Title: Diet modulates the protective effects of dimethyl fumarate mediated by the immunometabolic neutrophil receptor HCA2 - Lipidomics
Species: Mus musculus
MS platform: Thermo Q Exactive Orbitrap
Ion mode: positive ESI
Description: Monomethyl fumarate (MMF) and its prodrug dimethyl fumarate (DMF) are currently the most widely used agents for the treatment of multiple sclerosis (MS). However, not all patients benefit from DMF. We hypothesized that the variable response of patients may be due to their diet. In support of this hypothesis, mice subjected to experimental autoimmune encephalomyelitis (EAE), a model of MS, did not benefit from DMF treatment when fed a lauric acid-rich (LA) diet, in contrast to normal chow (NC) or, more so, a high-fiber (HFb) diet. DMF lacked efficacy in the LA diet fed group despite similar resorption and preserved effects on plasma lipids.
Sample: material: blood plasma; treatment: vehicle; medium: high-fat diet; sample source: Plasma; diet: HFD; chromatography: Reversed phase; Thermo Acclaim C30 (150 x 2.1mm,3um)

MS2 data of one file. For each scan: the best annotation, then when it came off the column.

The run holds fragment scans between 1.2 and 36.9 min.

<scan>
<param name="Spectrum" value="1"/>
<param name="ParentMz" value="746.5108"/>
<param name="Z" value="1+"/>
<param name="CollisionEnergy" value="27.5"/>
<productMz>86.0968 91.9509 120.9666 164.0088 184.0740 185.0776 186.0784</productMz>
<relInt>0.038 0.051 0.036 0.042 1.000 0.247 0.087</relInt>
<annotation>"" "" "" "C2H8NNaO4P+" "" "" ""</annotation>
</scan>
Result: Ion formula C41H74NNaO7P+; adduct and structure open. Likely class: Glycerophospholipids. This ion alone may not settle the call. Confidence 0.95. Retention 10.3 min.

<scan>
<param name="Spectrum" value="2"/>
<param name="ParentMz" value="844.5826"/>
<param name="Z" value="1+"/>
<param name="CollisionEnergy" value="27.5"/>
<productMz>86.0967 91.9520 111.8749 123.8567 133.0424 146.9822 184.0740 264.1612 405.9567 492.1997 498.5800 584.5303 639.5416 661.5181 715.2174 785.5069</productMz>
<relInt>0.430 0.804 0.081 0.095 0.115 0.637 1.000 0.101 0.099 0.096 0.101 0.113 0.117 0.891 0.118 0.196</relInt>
<annotation>"C5H12N+" "" "" "" "" "C2H5NaO4P+" "" "C15H22NO3+" "" "" "" "" "" "" "" "C44H75NaO8P+ (loss of C3H9N)"</annotation>
</scan>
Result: Ion formula C47H84NNaO8P+; adduct and structure open. Likely class: Glycerophospholipids. This ion alone may not settle the call. Confidence 0.95. Retention 10.3 min.

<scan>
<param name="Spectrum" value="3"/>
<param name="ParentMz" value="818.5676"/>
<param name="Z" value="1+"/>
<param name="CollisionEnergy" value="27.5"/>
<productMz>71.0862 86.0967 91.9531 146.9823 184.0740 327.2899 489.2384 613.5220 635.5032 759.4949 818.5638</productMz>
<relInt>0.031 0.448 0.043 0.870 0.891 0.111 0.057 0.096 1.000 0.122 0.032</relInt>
<annotation>"" "C5H12N+" "" "C2H5NaO4P+" "" "C20H39O3+" "C25H39NaO6P+" "" "" "C42H73NaO8P+ (loss of C3H9N)" "C45H82NNaO8P+ (precursor)"</annotation>
</scan>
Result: Likely formula C45H82NO8P ([M+Na]+, ion C45H82NNaO8P+). Likely class: Glycerophospholipids. Confidence 0.92. Retention 9.9 min.

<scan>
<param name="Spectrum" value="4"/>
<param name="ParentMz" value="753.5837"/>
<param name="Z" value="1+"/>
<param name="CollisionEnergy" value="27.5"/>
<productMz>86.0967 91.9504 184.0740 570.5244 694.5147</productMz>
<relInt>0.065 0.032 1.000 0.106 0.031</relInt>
<annotation>"C5H12N+" "" "" "" ""</annotation>
</scan>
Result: Ion formula C41H83N2NaO6P+; adduct and structure open. Likely class: Sphingolipids. Confidence 0.91. Retention 10.5 min.

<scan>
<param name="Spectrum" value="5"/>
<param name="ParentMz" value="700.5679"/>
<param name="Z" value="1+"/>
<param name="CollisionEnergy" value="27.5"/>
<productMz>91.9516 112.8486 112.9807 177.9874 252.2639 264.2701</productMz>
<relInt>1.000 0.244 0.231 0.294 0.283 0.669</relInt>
<annotation>"" "" "" "" "" "C18H34N+"</annotation>
</scan>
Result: Fragments are those of a hexosylceramide. Mass fits HexCer 18:1;O2/16:0, C40H77NO8, as [M+H]+. Retention 9.1 min.
